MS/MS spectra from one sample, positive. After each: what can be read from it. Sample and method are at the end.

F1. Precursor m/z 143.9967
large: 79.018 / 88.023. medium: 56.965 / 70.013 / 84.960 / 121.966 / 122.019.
No annotation. Retention time: 4.5 min.

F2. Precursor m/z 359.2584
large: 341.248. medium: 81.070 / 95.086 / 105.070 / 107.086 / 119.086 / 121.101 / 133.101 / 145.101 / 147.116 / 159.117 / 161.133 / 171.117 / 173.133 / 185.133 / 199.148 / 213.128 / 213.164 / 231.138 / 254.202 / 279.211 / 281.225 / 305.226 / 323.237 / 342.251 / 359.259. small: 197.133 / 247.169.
The ion is C23H35O3+. Likely class: Steroids and steroid derivatives. Retention time: 4.6 min.
Peak assignments: 359.259 C23H35O3+ precursor; 341.248 C23H33O2+ (H2O lost); 323.237 C23H31O+ (2 H2O lost); 305.226 C23H29+ (3 H2O lost); 281.225 C21H29+ (C2H6O3 lost); 279.211 C21H27+ (C2H8O3 lost); 247.169 C16H23O2+; 231.138 C15H19O2+; 213.164 C16H21+; 213.128 C15H17O+; 199.148 C15H19+; 197.133 C15H17+; 185.133 C14H17+; 173.133 C13H17+; 171.117 C13H15+; 161.133 C12H17+; 159.117 C12H15+; 147.116 C11H15+; 145.101 C11H13+; 133.101 C10H13+; 121.101 C9H13+; 119.086 C9H11+; 107.086 C8H11+; 105.070 C8H9+; 95.086 C7H11+; 81.070 C6H9+

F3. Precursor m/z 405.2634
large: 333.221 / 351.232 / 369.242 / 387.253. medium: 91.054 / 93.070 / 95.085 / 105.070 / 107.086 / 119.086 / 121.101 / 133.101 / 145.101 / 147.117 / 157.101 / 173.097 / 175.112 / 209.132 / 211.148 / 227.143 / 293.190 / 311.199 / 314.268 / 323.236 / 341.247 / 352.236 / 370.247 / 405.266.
Ion C24H37O5+, likely [M+H]+ of C24H36O5; structure open. Likely class: Steroids and steroid derivatives. Retention time: 4.4 min.
Possible structures for C24H36O5 [M+H]+ (probability): 12alpha-hydroxy-3,7-diketocholanic acid, CC(CCC(=O)O)C1CCC2C3C(=O)CC4CC(=O)CCC4(C)C3CC(O)C12C (15%); 3alpha,12alpha-Dihydroxy-6-oxo-5beta-chol-7-en-24-oic Acid, CC(CCC(=O)O)C1CCC2C3=CC(=O)C4CC(O)CCC4(C)C3CC(O)C21C (9%); 6,7-diketolithocholic acid, CC(CCC(=O)O)C1CCC2C3C(=O)C(=O)C4CC(O)CCC4(C)C3CCC12C (4%); 3alpha-Hydroxy-1,7-dioxo-5beta-cholan-24-oic Acid, CC(CCC(=O)O)C1CCC2C3C(=O)CC4CC(O)CC(=O)C4(C)C3CCC12C (4%); 2beta,3beta-Dihydroxy-6-oxo-5alpha-chol-7-en-24-oic acid, CC(CCC(=O)O)C1CCC2C3=CC(=O)C4CC(O)C(O)CC4(C)C3CCC21C (3%); other (65%)
Peak assignments: 405.266 C24H37O5+ precursor; 387.253 C24H35O4+ (H2O lost); 369.242 C24H33O3+ (2 H2O lost); 351.232 C24H31O2+ (3 H2O lost); 341.247 C23H33O2+ (CH2O2 + H2O lost); 333.221 C24H29O+ (H8O4 lost); 323.236 C23H31O+ (CH6O4 lost); 311.199 C21H27O2+ (C3H10O3 lost); 293.190 C21H25O+; 227.143 C16H19O+; 211.148 C16H19+; 209.132 C16H17+; 175.112 C12H15O+; 173.097 C12H13O+; 157.101 C12H13+; 147.117 C11H15+; 145.101 C11H13+; 133.101 C10H13+; 121.101 C9H13+; 119.086 C9H11+; 107.086 C8H11+; 105.070 C8H9+; 95.085 C7H11+; 93.070 C7H9+; 91.054 C7H7+

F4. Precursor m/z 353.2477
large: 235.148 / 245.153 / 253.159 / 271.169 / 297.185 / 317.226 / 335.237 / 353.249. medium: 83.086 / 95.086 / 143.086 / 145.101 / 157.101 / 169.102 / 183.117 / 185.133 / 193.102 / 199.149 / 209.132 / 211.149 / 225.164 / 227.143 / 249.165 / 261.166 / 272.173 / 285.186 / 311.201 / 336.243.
The ion is C24H33O2+. Retention time: 4.6 min.
Peak assignments: 353.249 C24H33O2+ precursor; 335.237 C24H31O+ (H2O lost); 317.226 C24H29+ (2 H2O lost); 311.201 C21H27O2+ (C3H6 lost); 297.185 C20H25O2+ (C4H8 lost); 285.186 C19H25O2+ (C5H8 lost); 271.169 C18H23O2+ (C6H10 lost); 253.159 C18H21O+; 249.165 C19H21+; 245.153 C16H21O2+; 235.148 C18H19+; 227.143 C16H19O+; 225.164 C17H21+; 211.149 C16H19+; 209.132 C16H17+; 199.149 C15H19+; 193.102 C15H13+; 185.133 C14H17+; 183.117 C14H15+; 169.102 C13H13+; 157.101 C12H13+; 145.101 C11H13+; 143.086 C11H11+; 95.086 C7H11+; 83.086 C6H11+

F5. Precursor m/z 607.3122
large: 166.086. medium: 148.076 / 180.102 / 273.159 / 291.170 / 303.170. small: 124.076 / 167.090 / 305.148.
The ion is C33H43N4O7+. Retention time: 4.5 min.
Peak assignments: 303.170 C17H23N2O3+; 291.170 C16H23N2O3+; 273.159 C16H21N2O2+; 180.102 C10H14NO2+; 166.086 C9H12NO2+; 148.076 C9H10NO+

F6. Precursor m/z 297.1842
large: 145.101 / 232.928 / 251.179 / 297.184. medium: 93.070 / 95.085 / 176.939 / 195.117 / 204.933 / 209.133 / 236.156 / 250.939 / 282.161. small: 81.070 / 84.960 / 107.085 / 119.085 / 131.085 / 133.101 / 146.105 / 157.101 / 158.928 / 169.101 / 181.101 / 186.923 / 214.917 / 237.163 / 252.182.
The ion is C20H25O2+. Retention time: 4.6 min.
Peak assignments: 297.184 C20H25O2+ precursor; 282.161 C19H22O2+•; 251.179 C19H23+ (CH2O2 lost); 237.163 C18H21+ (C2H4O2 lost); 236.156 C18H20+•; 209.133 C16H17+ (C4H8O2 lost); 195.117 C15H15+; 181.101 C14H13+; 169.101 C13H13+; 157.101 C12H13+; 145.101 C11H13+; 133.101 C10H13+; 131.085 C10H11+; 119.085 C9H11+; 107.085 C8H11+; 95.085 C7H11+; 93.070 C7H9+; 81.070 C6H9+

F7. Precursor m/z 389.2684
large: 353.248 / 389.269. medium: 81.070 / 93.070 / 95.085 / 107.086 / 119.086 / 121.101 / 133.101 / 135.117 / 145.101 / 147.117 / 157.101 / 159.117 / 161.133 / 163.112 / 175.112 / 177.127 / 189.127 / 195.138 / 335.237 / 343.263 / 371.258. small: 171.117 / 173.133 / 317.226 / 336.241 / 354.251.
The ion is C24H37O4+. Retention time: 5.0 min.
Peak assignments: 389.269 C24H37O4+ precursor; 371.258 C24H35O3+ (H2O lost); 353.248 C24H33O2+ (2 H2O lost); 343.263 C23H35O2+ (CH2O2 lost); 335.237 C24H31O+ (3 H2O lost); 317.226 C24H29+ (H8O4 lost); 195.138 C12H19O2+; 189.127 C13H17O+; 177.127 C12H17O+; 175.112 C12H15O+; 173.133 C13H17+; 171.117 C13H15+; 163.112 C11H15O+; 161.133 C12H17+; 159.117 C12H15+; 157.101 C12H13+; 147.117 C11H15+; 145.101 C11H13+; 135.117 C10H15+; 133.101 C10H13+; 121.101 C9H13+; 119.086 C9H11+; 107.086 C8H11+; 95.085 C7H11+; 93.070 C7H9+; 81.070 C6H9+

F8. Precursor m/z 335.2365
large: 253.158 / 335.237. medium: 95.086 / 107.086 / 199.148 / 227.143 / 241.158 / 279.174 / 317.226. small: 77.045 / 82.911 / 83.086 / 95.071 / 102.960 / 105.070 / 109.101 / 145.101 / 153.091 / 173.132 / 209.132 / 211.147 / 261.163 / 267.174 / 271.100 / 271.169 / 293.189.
Tentative composition C24H31O+. May be an in-source fragment. Retention time: 4.2 min.
Peak assignments: 335.237 C24H31O+ precursor; 317.226 C24H29+ (H2O lost); 293.189 C21H25O+ (C3H6 lost); 279.174 C20H23O+ (C4H8 lost); 267.174 C19H23O+ (C5H8 lost); 261.163 C20H21+ (C4H10O lost); 253.158 C18H21O+ (C6H10 lost); 241.158 C17H21O+ (C7H10 lost); 227.143 C16H19O+; 211.147 C16H19+; 209.132 C16H17+; 199.148 C15H19+; 173.132 C13H17+; 145.101 C11H13+; 109.101 C8H13+; 107.086 C8H11+; 105.070 C8H9+; 95.086 C7H11+; 83.086 C6H11+

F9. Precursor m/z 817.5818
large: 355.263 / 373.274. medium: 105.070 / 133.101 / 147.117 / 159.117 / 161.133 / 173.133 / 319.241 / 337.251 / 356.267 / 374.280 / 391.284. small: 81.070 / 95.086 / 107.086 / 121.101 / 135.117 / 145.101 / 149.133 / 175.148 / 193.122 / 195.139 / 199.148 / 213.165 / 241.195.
The ion is C48H81O10+. Retention time: 4.7 min.
Possible structures for C24H40O5 [2M+H]+ (probability): Muricholic acid, CC(CCC(=O)O)C1CCC2C3C(O)C(O)C4CC(O)CCC4(C)C3CCC12C (30%); other (70%)
Peak assignments: 391.284 C24H39O4+; 373.274 C24H37O3+; 355.263 C24H35O2+; 337.251 C24H33O+; 319.241 C24H31+; 213.165 C16H21+; 199.148 C15H19+; 173.133 C13H17+; 161.133 C12H17+; 159.117 C12H15+; 149.133 C11H17+; 147.117 C11H15+; 145.101 C11H13+; 135.117 C10H15+; 133.101 C10H13+; 105.070 C8H9+; 95.086 C7H11+; 81.070 C6H9+

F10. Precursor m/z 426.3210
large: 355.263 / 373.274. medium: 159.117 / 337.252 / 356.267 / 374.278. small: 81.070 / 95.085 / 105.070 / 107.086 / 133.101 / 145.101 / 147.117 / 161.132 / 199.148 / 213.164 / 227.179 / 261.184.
[M+NH4]+ of cholic acid (C24H40O5); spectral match. C1(O)CCC2(C)C(C1)CC(O)C1C2CC(O)C2(C)C(C(C)CCC(=O)O)CCC12. Retention time: 4.7 min.
Peak assignments: 373.274 C24H37O3+ (2 H2O + NH3 lost); 355.263 C24H35O2+ (H9NO3 lost); 337.252 C24H33O+ (H11NO4 lost); 227.179 C17H23+; 213.164 C16H21+; 199.148 C15H19+; 161.132 C12H17+; 159.117 C12H15+; 147.117 C11H15+; 145.101 C11H13+; 133.101 C10H13+; 107.086 C8H11+; 105.070 C8H9+; 95.085 C7H11+; 81.070 C6H9+

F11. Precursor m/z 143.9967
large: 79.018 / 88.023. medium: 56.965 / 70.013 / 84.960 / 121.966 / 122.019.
Unassigned. Retention time: 4.3 min.

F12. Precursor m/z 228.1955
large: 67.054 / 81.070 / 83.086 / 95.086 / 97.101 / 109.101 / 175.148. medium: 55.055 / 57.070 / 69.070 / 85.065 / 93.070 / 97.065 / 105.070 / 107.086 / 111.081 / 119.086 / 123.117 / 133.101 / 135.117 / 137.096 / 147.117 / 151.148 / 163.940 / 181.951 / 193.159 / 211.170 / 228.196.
The ion is C13H26NO2+. Retention time: 4.7 min.
Peak assignments: 228.196 C13H26NO2+ precursor; 211.170 C13H23O2+ (NH3 lost); 193.159 C13H21O+ (H2O + NH3 lost); 175.148 C13H19+ (2 H2O + NH3 lost); 151.148 C11H19+ (C2H7NO2 lost); 147.117 C11H15+ (C2H11NO2 lost); 135.117 C10H15+ (C3H11NO2 lost); 133.101 C10H13+ (C3H13NO2 lost); 123.117 C9H15+; 119.086 C9H11+; 111.081 C7H11O+; 109.101 C8H13+; 107.086 C8H11+; 105.070 C8H9+; 97.101 C7H13+; 97.065 C6H9O+; 95.086 C7H11+; 93.070 C7H9+; 85.065 C5H9O+; 83.086 C6H11+; 81.070 C6H9+; 69.070 C5H9+; 67.054 C5H7+; 57.070 C4H9+; 55.055 C4H7+

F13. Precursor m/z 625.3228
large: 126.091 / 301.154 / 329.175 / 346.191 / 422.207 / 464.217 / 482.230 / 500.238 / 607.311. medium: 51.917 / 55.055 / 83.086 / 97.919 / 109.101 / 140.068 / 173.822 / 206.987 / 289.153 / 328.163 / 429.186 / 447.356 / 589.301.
Ion C33H45N4O8+, likely [M+H]+ of C33H44N4O8; structure open. Retention time: 4.8 min.
Peak assignments: 607.311 C33H43N4O7+ (H2O lost); 589.301 C33H41N4O6+ (2 H2O lost); 500.238 C26H34N3O7+; 482.230 C26H32N3O6+; 464.217 C26H30N3O5+; 422.207 C24H28N3O4+; 346.191 C22H24N3O+; 328.163 C15H24N2O6+•; 301.154 C17H21N2O3+; 126.091 C7H12NO+; 109.101 C8H13+; 83.086 C6H11+; 55.055 C4H7+

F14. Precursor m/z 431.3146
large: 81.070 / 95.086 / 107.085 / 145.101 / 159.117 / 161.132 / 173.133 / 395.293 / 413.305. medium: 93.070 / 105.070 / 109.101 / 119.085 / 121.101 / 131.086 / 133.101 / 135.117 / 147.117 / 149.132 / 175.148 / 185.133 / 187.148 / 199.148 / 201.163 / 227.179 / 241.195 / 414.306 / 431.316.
The ion is C27H43O4+. Likely class: Steroids and steroid derivatives. Retention time: 4.6 min.
Peak assignments: 431.316 C27H43O4+ precursor; 413.305 C27H41O3+ (H2O lost); 395.293 C27H39O2+ (2 H2O lost); 241.195 C18H25+; 227.179 C17H23+; 201.163 C15H21+; 199.148 C15H19+; 187.148 C14H19+; 185.133 C14H17+; 175.148 C13H19+; 173.133 C13H17+; 161.132 C12H17+; 159.117 C12H15+; 149.132 C11H17+; 147.117 C11H15+; 145.101 C11H13+; 135.117 C10H15+; 133.101 C10H13+; 131.086 C10H11+; 121.101 C9H13+; 119.085 C9H11+; 109.101 C8H13+; 107.085 C8H11+; 105.070 C8H9+; 95.086 C7H11+; 93.070 C7H9+; 81.070 C6H9+

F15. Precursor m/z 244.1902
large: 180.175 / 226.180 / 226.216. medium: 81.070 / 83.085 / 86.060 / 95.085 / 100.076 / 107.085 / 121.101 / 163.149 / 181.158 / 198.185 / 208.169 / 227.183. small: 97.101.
Ion C13H26NO3+, likely [M+H]+ of C13H25NO3; structure open. Retention time: 4.4 min.
Possible structures for C13H25NO3 [M+H]+ (probability): 13-amino-13-oxotridecanoic acid, NC(=O)CCCCCCCCCCCC(=O)O (in silico) (9%); N-Undecanoylglycine, CCCCCCCCCCC(=O)NCC(=O)O (5%); other (86%)
Peak assignments: 226.180 C13H24NO2+ (H2O lost); 208.169 C13H22NO+ (2 H2O lost); 198.185 C12H24NO+ (CH2O2 lost); 181.158 C12H21O+ (CH5NO2 lost); 180.175 C12H22N+ (CH2O2 + H2O lost); 163.149 C12H19+ (CH7NO3 lost); 121.101 C9H13+; 107.085 C8H11+; 100.076 C5H10NO+; 95.085 C7H11+; 86.060 C4H8NO+; 83.085 C6H11+; 81.070 C6H9+

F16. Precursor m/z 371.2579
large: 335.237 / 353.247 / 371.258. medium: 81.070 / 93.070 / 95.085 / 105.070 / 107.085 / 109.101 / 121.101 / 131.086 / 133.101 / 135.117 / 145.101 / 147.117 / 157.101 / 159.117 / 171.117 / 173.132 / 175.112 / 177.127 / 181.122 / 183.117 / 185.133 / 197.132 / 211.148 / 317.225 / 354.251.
The ion is C24H35O3+. Retention time: 4.3 min.
Peak assignments: 371.258 C24H35O3+ precursor; 353.247 C24H33O2+ (H2O lost); 335.237 C24H31O+ (2 H2O lost); 211.148 C16H19+; 197.132 C15H17+; 185.133 C14H17+; 183.117 C14H15+; 181.122 C11H17O2+; 177.127 C12H17O+; 175.112 C12H15O+; 173.132 C13H17+; 171.117 C13H15+; 159.117 C12H15+; 157.101 C12H13+; 147.117 C11H15+; 145.101 C11H13+; 135.117 C10H15+; 133.101 C10H13+; 131.086 C10H11+; 121.101 C9H13+; 109.101 C8H13+; 107.085 C8H11+; 105.070 C8H9+; 95.085 C7H11+; 93.070 C7H9+; 81.070 C6H9+

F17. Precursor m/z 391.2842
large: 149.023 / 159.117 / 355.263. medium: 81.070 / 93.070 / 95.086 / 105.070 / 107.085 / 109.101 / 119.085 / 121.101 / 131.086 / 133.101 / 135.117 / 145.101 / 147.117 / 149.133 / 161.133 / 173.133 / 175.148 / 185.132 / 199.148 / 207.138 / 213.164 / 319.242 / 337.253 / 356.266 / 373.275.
Ion C24H39O4+, likely [M+H]+ of C24H38O4; structure open. Retention time: 4.5 min.
Possible structures for C24H38O4 [M+H]+ (probability): CC(CCC(=O)O)C1CCC2C3CC(=O)C4CC(O)CCC4(C)C3CCC12C (9%); 3beta,7beta-Dihydroxychol-5-en-24-oic Acid, CC(CCC(=O)O)C1CCC2C3C(O)C=C4CC(O)CCC4(C)C3CCC12C (5%); other (86%)
Peak assignments: 373.275 C24H37O3+ (H2O lost); 355.263 C24H35O2+ (2 H2O lost); 337.253 C24H33O+ (3 H2O lost); 319.242 C24H31+ (H8O4 lost); 213.164 C16H21+; 207.138 C13H19O2+; 199.148 C15H19+; 185.132 C14H17+; 175.148 C13H19+; 173.133 C13H17+; 161.133 C12H17+; 159.117 C12H15+; 149.133 C11H17+; 149.023 C8H5O3+; 147.117 C11H15+; 145.101 C11H13+; 135.117 C10H15+; 133.101 C10H13+; 131.086 C10H11+; 121.101 C9H13+; 119.085 C9H11+; 109.101 C8H13+; 107.085 C8H11+; 105.070 C8H9+; 95.086 C7H11+; 93.070 C7H9+; 81.070 C6H9+

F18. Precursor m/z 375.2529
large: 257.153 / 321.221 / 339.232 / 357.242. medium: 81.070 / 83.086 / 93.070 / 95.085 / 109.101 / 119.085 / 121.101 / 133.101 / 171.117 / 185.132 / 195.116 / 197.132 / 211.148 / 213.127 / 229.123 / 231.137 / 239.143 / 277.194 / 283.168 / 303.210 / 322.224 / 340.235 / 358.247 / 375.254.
The ion is C23H35O4+. Retention time: 4.3 min.
Peak assignments: 375.254 C23H35O4+ precursor; 357.242 C23H33O3+ (H2O lost); 339.232 C23H31O2+ (2 H2O lost); 321.221 C23H29O+ (3 H2O lost); 303.210 C23H27+ (H8O4 lost); 257.153 C17H21O2+; 231.137 C15H19O2+; 229.123 C15H17O2+; 213.127 C15H17O+; 211.148 C16H19+; 197.132 C15H17+; 185.132 C14H17+; 171.117 C13H15+; 133.101 C10H13+; 121.101 C9H13+; 119.085 C9H11+; 109.101 C8H13+; 95.085 C7H11+; 93.070 C7H9+; 83.086 C6H11+; 81.070 C6H9+

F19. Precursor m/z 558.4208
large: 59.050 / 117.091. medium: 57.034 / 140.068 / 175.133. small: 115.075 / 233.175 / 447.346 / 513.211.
[M+NH4]+ of C27H56O10: PPG (9), CC(O)COC(C)COC(C)COC(C)COC(C)COC(C)COC(C)COC(C)COC(C)CO. Likely class: Organooxygen compounds. Retention time: 4.9 min.
Possible structures for C27H56O10 [M+NH4]+ (probability): PPG (9), CC(O)COC(C)COC(C)COC(C)COC(C)COC(C)COC(C)COC(C)COC(C)CO (97%); other (3%)
Peak assignments: 175.133 C9H19O3+; 117.091 C6H13O2+; 59.050 C3H7O+; 57.034 C3H5O+

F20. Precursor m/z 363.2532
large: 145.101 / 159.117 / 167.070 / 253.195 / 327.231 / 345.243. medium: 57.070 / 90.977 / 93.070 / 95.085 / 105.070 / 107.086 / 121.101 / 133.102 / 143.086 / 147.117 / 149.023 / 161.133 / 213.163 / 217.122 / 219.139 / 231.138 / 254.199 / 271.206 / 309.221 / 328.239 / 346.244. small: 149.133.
The ion is C22H35O4+. Retention time: 4.5 min.
Peak assignments: 345.243 C22H33O3+ (H2O lost); 328.239 C22H32O2+•; 327.231 C22H31O2+ (2 H2O lost); 309.221 C22H29O+ (3 H2O lost); 271.206 C19H27O+ (C3H8O3 lost); 253.195 C19H25+; 231.138 C15H19O2+; 219.139 C14H19O2+; 217.122 C14H17O2+; 213.163 C16H21+; 167.070 C9H11O3+; 161.133 C12H17+; 159.117 C12H15+; 149.133 C11H17+; 149.023 C8H5O3+; 147.117 C11H15+; 145.101 C11H13+; 143.086 C11H11+; 133.102 C10H13+; 121.101 C9H13+; 107.086 C8H11+; 105.070 C8H9+; 95.085 C7H11+; 93.070 C7H9+; 57.070 C4H9+

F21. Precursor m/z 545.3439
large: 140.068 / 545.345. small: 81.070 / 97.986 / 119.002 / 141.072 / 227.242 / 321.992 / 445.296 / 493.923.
Not annotated. Retention time: 4.4 min.

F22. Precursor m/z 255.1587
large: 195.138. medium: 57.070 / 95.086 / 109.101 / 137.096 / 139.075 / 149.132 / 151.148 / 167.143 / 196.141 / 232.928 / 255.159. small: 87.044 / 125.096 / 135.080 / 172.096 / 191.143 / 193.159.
The ion is C14H23O4+. Retention time: 4.8 min.
Peak assignments: 255.159 C14H23O4+ precursor; 195.138 C12H19O2+ (C2H4O2 lost); 191.143 C13H19O+ (CH2O2 + H2O lost); 167.143 C11H19O+ (C3H4O3 lost); 151.148 C11H19+; 149.132 C11H17+; 139.075 C8H11O2+; 137.096 C9H13O+; 135.080 C9H11O+; 109.101 C8H13+; 95.086 C7H11+; 57.070 C4H9+

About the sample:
Sample origin: Mus musculus
Instrument: Q Exactive
Preparation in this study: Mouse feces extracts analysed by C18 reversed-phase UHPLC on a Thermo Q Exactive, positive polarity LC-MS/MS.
Material: feces
Genotype: Fpr1 knockout
Medium: low-fat diet
Title: SEED - Fpr1
Keywords: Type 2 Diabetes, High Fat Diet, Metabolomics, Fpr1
